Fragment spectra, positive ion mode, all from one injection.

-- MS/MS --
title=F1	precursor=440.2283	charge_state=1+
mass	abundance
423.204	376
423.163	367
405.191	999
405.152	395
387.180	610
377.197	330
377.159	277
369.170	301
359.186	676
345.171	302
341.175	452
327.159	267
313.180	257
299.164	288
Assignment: Likely formula C22H30O8 ([M+NH4]+, ion C22H34NO8+). tR 412 s.
Peak assignments: 405.191: C22H29O7+; 387.180: C22H27O6+; 377.197: C21H29O6+; 377.159: C20H25O7+; 369.170: C22H25O5+; 359.186: C21H27O5+; 345.171: C20H25O5+; 341.175: C21H25O4+; 327.159: C20H23O4+; 313.180: C20H25O3+; 299.164: C19H23O3+

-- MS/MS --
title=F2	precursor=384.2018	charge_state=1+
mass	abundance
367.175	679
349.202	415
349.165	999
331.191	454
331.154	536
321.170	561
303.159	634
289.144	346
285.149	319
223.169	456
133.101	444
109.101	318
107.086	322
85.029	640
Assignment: Likely formula C19H26O7 ([M+NH4]+, ion C19H30NO7+). tR 413 s.
Peak assignments: 367.175: C19H27O7+; 349.165: C19H25O6+; 331.154: C19H23O5+; 321.170: C18H25O5+; 303.159: C18H23O4+; 289.144: C17H21O4+; 285.149: C18H21O3+; 223.169: C14H23O2+; 133.101: C10H13+; 109.101: C8H13+; 107.086: C8H11+; 85.029: C4H5O2+

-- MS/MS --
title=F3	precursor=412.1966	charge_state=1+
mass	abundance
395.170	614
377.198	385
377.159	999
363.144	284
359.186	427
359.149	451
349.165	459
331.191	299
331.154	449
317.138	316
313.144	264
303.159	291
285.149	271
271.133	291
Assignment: Likely formula C20H26O8 ([M+NH4]+, ion C20H30NO8+). tR 413 s.
Peak assignments: 395.170: C20H27O8+; 377.159: C20H25O7+; 363.144: C19H23O7+; 359.149: C20H23O6+; 349.165: C19H25O6+; 331.154: C19H23O5+; 317.138: C18H21O5+; 313.144: C19H21O4+; 303.159: C18H23O4+; 285.149: C18H21O3+; 271.133: C17H19O3+

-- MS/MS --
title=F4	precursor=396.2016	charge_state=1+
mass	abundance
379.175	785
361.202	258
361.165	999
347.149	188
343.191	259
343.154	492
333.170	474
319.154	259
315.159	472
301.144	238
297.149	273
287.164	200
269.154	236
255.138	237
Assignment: Likely formula C20H26O7 ([M+NH4]+, ion C20H30NO7+). tR 414 s.
Peak assignments: 379.175: C20H27O7+; 361.165: C20H25O6+; 347.149: C19H23O6+; 343.154: C20H23O5+; 333.170: C19H25O5+; 319.154: C18H23O5+; 315.159: C19H23O4+; 301.144: C18H21O4+; 297.149: C19H21O3+; 287.164: C18H23O3+; 269.154: C18H21O2+; 255.138: C17H19O2+

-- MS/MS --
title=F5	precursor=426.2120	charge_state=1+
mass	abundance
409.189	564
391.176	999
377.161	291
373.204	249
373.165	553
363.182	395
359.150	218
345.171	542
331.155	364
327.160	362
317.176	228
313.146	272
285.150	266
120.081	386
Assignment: Composition C21H32NO8+; not identified further. tR 415 s.
Peak assignments: 391.176: C21H27O7+; 377.161: C20H25O7+; 373.165: C21H25O6+; 345.171: C20H25O5+; 331.155: C19H23O5+; 327.160: C20H23O4+; 285.150: C18H21O3+

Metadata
Source given for the study: environmental samples
Acquired on: Q Exactive
Study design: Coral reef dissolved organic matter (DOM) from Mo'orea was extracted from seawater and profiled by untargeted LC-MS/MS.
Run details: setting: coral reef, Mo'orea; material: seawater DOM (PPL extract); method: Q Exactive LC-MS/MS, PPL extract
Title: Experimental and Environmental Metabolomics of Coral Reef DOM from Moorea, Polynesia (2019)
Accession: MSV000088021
